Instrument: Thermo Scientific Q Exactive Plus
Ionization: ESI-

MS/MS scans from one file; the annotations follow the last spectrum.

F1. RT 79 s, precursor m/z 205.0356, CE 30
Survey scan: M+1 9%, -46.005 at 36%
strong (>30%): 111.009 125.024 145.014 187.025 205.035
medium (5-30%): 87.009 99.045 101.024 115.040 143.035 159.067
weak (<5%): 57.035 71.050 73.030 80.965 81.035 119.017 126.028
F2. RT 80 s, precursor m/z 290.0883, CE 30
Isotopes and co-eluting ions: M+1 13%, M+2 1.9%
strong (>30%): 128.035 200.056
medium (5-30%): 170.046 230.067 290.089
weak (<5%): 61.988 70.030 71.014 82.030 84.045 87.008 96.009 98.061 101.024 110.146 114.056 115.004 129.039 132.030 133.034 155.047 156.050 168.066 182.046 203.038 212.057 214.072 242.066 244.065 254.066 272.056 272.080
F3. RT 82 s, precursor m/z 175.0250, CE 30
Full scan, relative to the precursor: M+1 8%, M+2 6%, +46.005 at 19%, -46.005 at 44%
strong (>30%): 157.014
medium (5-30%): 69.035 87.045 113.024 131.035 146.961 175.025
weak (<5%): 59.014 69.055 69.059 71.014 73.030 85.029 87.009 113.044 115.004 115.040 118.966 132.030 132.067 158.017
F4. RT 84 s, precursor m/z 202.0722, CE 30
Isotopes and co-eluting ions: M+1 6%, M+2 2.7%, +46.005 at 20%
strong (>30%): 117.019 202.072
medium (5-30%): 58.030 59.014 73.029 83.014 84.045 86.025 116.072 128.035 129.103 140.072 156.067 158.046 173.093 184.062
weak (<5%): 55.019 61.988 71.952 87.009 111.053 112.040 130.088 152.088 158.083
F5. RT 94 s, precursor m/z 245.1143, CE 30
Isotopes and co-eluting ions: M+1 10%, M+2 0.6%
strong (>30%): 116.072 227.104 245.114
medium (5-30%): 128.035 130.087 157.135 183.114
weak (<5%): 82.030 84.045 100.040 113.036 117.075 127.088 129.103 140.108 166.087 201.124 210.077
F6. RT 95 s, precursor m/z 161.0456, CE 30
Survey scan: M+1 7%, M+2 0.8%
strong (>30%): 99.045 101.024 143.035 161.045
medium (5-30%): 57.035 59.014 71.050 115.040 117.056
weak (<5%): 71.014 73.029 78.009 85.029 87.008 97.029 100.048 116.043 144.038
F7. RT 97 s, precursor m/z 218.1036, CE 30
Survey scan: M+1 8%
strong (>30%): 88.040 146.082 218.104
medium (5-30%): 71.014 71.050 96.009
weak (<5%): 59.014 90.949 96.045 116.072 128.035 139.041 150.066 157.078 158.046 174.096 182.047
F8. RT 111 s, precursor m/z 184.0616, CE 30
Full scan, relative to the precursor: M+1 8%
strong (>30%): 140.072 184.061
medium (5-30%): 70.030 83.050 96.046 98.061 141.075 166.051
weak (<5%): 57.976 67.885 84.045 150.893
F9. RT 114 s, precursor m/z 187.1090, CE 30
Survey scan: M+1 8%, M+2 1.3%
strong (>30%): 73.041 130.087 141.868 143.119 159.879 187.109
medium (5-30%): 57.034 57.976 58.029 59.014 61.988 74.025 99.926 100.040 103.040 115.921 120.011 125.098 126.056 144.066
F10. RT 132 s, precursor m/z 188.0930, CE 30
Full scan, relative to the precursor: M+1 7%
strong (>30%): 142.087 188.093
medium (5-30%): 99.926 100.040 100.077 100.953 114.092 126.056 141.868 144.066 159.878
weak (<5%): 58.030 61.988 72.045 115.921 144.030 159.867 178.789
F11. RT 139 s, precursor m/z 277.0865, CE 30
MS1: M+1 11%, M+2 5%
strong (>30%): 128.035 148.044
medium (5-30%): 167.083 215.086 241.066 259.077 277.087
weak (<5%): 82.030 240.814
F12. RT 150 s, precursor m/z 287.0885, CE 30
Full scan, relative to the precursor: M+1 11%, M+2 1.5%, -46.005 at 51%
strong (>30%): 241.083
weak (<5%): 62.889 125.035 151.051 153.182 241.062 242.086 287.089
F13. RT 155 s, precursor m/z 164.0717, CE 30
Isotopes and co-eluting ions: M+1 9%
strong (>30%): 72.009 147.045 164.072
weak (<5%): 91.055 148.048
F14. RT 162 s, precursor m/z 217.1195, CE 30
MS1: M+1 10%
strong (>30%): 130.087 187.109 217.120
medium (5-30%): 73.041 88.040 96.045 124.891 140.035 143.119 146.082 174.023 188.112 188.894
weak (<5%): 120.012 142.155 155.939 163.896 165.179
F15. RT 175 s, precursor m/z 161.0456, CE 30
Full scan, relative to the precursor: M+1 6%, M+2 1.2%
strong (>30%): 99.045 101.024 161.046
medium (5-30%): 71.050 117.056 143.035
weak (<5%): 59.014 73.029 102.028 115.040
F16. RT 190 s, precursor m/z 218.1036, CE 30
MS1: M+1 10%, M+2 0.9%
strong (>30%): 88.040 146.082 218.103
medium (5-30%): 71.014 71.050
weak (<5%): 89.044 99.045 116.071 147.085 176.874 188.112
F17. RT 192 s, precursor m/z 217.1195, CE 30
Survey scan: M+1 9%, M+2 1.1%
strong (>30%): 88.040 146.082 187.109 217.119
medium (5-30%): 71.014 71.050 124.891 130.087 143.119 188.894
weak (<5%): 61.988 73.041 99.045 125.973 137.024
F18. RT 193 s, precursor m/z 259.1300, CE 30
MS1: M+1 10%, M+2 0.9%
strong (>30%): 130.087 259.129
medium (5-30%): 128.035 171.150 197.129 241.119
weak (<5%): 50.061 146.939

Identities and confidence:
F1 (205.0356): Ion formula C7H9O7-; adduct and structure open.
Peak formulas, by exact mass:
  87.009 C3H3O3- loss of C4H6O4
  99.045 C5H7O2- loss of C2H2O5
  101.024 C4H5O3- loss of C3H4O4
  111.009 C5H3O3- loss of C2H6O4
  115.040 C5H7O3- loss of C2H2O4
  125.024 C6H5O3- loss of CH4O4
  143.035 C6H7O4- loss of CH2O3
  145.014 C5H5O5- loss of C2H4O2
  187.025 C7H7O6- loss of H2O
  205.035 C7H9O7- precursor
F2 (290.0883): Ion C11H16NO8-, likely [M-H]- of C11H17NO8; structure open. Likely class: Carboxylic acids and derivatives.
Ranked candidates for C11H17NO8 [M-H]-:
  N-Fructosyl pyroglutamate, O=C(O)C1CCC(=O)N1CC1(O)OC(CO)C(O)C1O 30%
  O=C(O)C1CCC(=O)N1CC1(O)OCC(O)C(O)C1O 17%
  O=C(CN1C(=O)CCC1C(=O)O)C(O)C(O)C(O)CO 5%
  not listed 48%
Peak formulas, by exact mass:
  101.024 C4H5O3- loss of C7H11NO5
  128.035 C5H6NO3- loss of C6H10O5
  170.046 C7H8NO4- loss of C4H8O4
  200.056 C8H10NO5- loss of C3H6O3
  230.067 C9H12NO6- loss of C2H4O2
  290.089 C11H16NO8- precursor
F3 (175.0250): [M-H]-, C6H8O6, O=C(O)CC(CC(=O)O)C(=O)O, Tricarballylic acid [level 2].
Peak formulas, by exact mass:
  69.035 C4H5O- loss of C2H2O5
  71.014 C3H3O2- loss of C3H4O4
  85.029 C4H5O2- loss of C2H2O4
  87.045 C4H7O2- loss of C2O4
  113.024 C5H5O3- loss of CH2O3
  115.004 C4H3O4- (*C(CC(=O)O)C(=O)O)
  131.035 C5H7O4- loss of CO2
  157.014 C6H5O5- loss of H2O
  175.025 C6H7O6- precursor
F4 (202.0722): Ion formula C8H12NO5-; adduct and structure open.
Peak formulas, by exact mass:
  55.019 C3H3O- loss of C5H9NO4
  58.030 C2H4NO- loss of C6H8O4
  59.014 C2H3O2- loss of C6H9NO3
  73.029 C3H5O2- loss of C5H7NO3
  83.014 C4H3O2- loss of C4H9NO3
  84.045 C4H6NO- loss of C4H6O4
  86.025 C3H4NO2- loss of C5H8O3
  87.009 C3H3O3- loss of C5H9NO2
  112.040 C5H6NO2- loss of C3H6O3
  116.072 C5H10NO2- loss of C3H2O3
  117.019 C4H5O4- loss of C4H7NO
  128.035 C5H6NO3- loss of C3H6O2
  130.088 C6H12NO2- loss of C2O3
  140.072 C7H10NO2- loss of CH2O3
  156.067 C7H10NO3- loss of CH2O2
  158.046 C6H8NO4- loss of C2H4O
  158.083 C7H12NO3- loss of CO2
  184.062 C8H10NO4- loss of H2O
  202.072 C8H12NO5- precursor
F5 (245.1143): Formula C10H18N2O5, ion [M-H]-. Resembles Val-Glu (CC(C)C(N)C(=O)NC(CCC(=O)O)C(=O)O) but not peak for peak; possibly an isomer. Class: Carboxylic acids and derivatives.
Peak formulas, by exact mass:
  84.045 C4H6NO- loss of C6H11NO4
  100.040 C4H6NO2- loss of C6H11NO3
  116.072 C5H10NO2- loss of C5H7NO3
  128.035 C5H6NO3- loss of C5H11NO2
  157.135 C8H17N2O- loss of C2O4
  183.114 C9H15N2O2- loss of CH2O3
  201.124 C9H17N2O3- loss of CO2
  227.104 C10H15N2O4- loss of H2O
  245.114 C10H17N2O5- precursor
F6 (161.0456): Ion formula C6H9O5-; adduct and structure open. Likely class: Fatty Acyls.
Peak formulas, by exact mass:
  57.035 C3H5O- loss of C3H4O4
  59.014 C2H3O2- loss of C4H6O3
  71.014 C3H3O2- loss of C3H6O3
  71.050 C4H7O- loss of C2H2O4
  73.029 C3H5O2- loss of C3H4O3
  97.029 C5H5O2- loss of CH2O2 + H2O
  99.045 C5H7O2- loss of CH2O3
  101.024 C4H5O3- loss of C2H4O2
  115.040 C5H7O3- loss of CH2O2
  117.056 C5H9O3- loss of CO2
  143.035 C6H7O4- loss of H2O
  161.045 C6H9O5- precursor
F7 (218.1036): Putatively pantothenic acid (C9H17NO5, [M-H]-): CC(C)(CO)C(O)C(=O)NCCC(=O)O.
Peak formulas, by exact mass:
  59.014 C2H3O2- acetate or sugar cross-ring ion
  71.014 C3H3O2- loss of C6H13NO3
  71.050 C4H7O- (*C(C)(C)CO)
  88.040 C3H6NO2- loss of C6H10O3
  116.072 C5H10NO2- loss of C4H6O3
  146.082 C6H12NO3- (*NC(=O)C(O)C(C)(C)CO)
  218.104 C9H16NO5- precursor
F8 (184.0616): Ion C8H10NO4-, likely [M-H]- of C8H11NO4; structure open.
Peak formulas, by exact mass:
  70.030 C3H4NO- loss of C5H6O3
  83.050 C5H7O- loss of C3H3NO3
  84.045 C4H6NO- loss of C4H4O3
  96.046 C5H6NO- loss of C3H4O3
  98.061 C5H8NO- loss of C3H2O3
  140.072 C7H10NO2- loss of CO2
  166.051 C8H8NO3- loss of H2O
  184.061 C8H10NO4- precursor
F9 (187.1090): Ion formula C8H15N2O3-; adduct and structure open. Likely class: Carboxylic acids and derivatives.
Peak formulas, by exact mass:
  57.034 C3H5O- loss of C5H10N2O2
  58.029 C2H4NO- loss of C6H11NO2
  59.014 C2H3O2- loss of C6H12N2O
  73.041 C2H5N2O- loss of C6H10O2
  74.025 C2H4NO2- loss of C6H11NO
  100.040 C4H6NO2- loss of C4H9NO
  103.040 C4H7O3- loss of C4H8N2
  126.056 C6H8NO2- loss of C2H7NO
  130.087 C6H12NO2- loss of C2H3NO
  143.119 C7H15N2O- loss of CO2
  144.066 C6H10NO3- loss of C2H5N
  187.109 C8H15N2O3- precursor
F10 (188.0930): Ion formula C8H14NO4-; adduct and structure open.
Peak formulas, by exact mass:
  58.030 C2H4NO- loss of C6H10O3
  72.045 C3H6NO- loss of C5H8O3
  100.040 C4H6NO2- loss of C4H8O2
  100.077 C5H10NO- loss of C3H4O3
  114.092 C6H12NO- loss of C2H2O3
  126.056 C6H8NO2- loss of C2H6O2
  142.087 C7H12NO2- loss of CH2O2
  144.030 C5H6NO4- loss of C3H8
  144.066 C6H10NO3- loss of C2H4O
  188.093 C8H14NO4- precursor
F11 (277.0865): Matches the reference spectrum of gamma-Glutamylmethionine. Formula C10H18N2O5S, ion [M-H]-, structure CSCCC(NC(=O)CCC(N)C(=O)O)C(=O)O.
Peak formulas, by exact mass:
  82.030 C4H4NO- loss of C6H13NO4S
  128.035 C5H6NO3- (*C(=O)CCC(N)C(=O)O)
  148.044 C5H10NO2S- (*NC(CCSC)C(=O)O)
  167.083 C8H11N2O2- loss of C2H6O3S
  215.086 C9H15N2O2S- loss of CH2O3
  241.066 C10H13N2O3S- loss of 2 H2O
  259.077 C10H15N2O4S- loss of H2O
  277.087 C10H17N2O5S- precursor
F12 (287.0885): Ion formula C11H15N2O7-; adduct and structure open. Likely class: Pyrimidine nucleosides.
Peak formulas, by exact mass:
  241.083 C10H13N2O5- loss of CH2O2
  287.089 C11H15N2O7- precursor
F13 (164.0717): [M-H]- of C9H11NO2: Phenylalanine, NC(Cc1ccccc1)C(=O)O, or an isomer much like it.
Ranked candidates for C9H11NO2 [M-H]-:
  Phenylalanine, NC(Cc1ccccc1)C(=O)O 48%
  not listed 52%
Peak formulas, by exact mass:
  72.009 C2H2NO2- loss of C7H8
  147.045 C9H7O2- loss of NH3
  164.072 C9H10NO2- precursor
F14 (217.1195): Ion C9H17N2O4-, likely [M-H]- of C9H18N2O4; structure open. Likely class: Carboxylic acids and derivatives.
Ranked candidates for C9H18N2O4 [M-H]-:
  Serylleucine, CC(C)CC(NC(=O)C(N)CO)C(=O)O 18%
  Ser-Ile, CCC(C)C(NC(=O)C(N)CO)C(=O)O 11%
  CCC(C)C(N)C(=O)OC(=O)C(N)CO 4%
  not listed 67%
Peak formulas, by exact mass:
  73.041 C2H5N2O- loss of C7H12O3
  88.040 C3H6NO2- loss of C6H11NO2
  96.045 C5H6NO- loss of C4H11NO3
  130.087 C6H12NO2- loss of C3H5NO2
  140.035 C6H6NO3- loss of C3H11NO
  143.119 C7H15N2O- loss of C2H2O3
  146.082 C6H12NO3- loss of C3H5NO
  187.109 C8H15N2O3- loss of CH2O
  217.120 C9H17N2O4- precursor
F15 (161.0456): Ion formula C6H9O5-; adduct and structure open.
Peak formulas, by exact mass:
  59.014 C2H3O2- loss of C4H6O3
  71.050 C4H7O- loss of C2H2O4
  99.045 C5H7O2- loss of CH2O3
  101.024 C4H5O3- loss of C2H4O2
  117.056 C5H9O3- loss of CO2
  143.035 C6H7O4- loss of H2O
  161.046 C6H9O5- precursor
F16 (218.1036): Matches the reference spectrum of pantothenic acid. Formula C9H17NO5, ion [M-H]-, structure C(O)C(C)(C)C(O)C(=O)NCCC(=O)O.
Peak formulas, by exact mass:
  71.014 C3H3O2- loss of C6H13NO3
  71.050 C4H7O- (*C(C)(C)CO)
  88.040 C3H6NO2- loss of C6H10O3
  99.045 C5H7O2- loss of C4H9NO3
  116.071 C5H10NO2- loss of C4H6O3
  146.082 C6H12NO3- (*NC(=O)C(O)C(C)(C)CO)
  218.103 C9H16NO5- precursor
F17 (217.1195): Ion C9H17N2O4-, likely [M-H]- of C9H18N2O4; structure open. Likely class: Carboxylic acids and derivatives.
Ranked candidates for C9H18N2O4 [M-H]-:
  Serylleucine, CC(C)CC(NC(=O)C(N)CO)C(=O)O 19%
  Ser-Ile, CCC(C)C(NC(=O)C(N)CO)C(=O)O 11%
  CCC(C)C(N)C(=O)OC(=O)C(N)CO 4%
  not listed 66%
Peak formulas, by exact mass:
  71.014 C3H3O2- loss of C6H14N2O2
  71.050 C4H7O- loss of C5H10N2O3
  88.040 C3H6NO2- loss of C6H11NO2
  130.087 C6H12NO2- loss of C3H5NO2
  143.119 C7H15N2O- loss of C2H2O3
  146.082 C6H12NO3- loss of C3H5NO
  187.109 C8H15N2O3- loss of CH2O
  217.119 C9H17N2O4- precursor
F18 (259.1300): Ion C11H19N2O5-, likely [M-H]- of C11H20N2O5; structure open. Likely class: Carboxylic acids and derivatives.
Ranked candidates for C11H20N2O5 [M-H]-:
  Glu-Leu, CC(C)CC(NC(=O)C(N)CCC(=O)O)C(=O)O 18%
  glutamylisoleucine, CCC(C)C(NC(=O)C(N)CCC(=O)O)C(=O)O 11%
  not listed 71%
Peak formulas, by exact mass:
  128.035 C5H6NO3- loss of C6H13NO2
  130.087 C6H12NO2- loss of C5H7NO3
  171.150 C9H19N2O- loss of C2O4
  197.129 C10H17N2O2- loss of CH2O3
  241.119 C11H17N2O4- loss of H2O
  259.129 C11H19N2O5- precursor
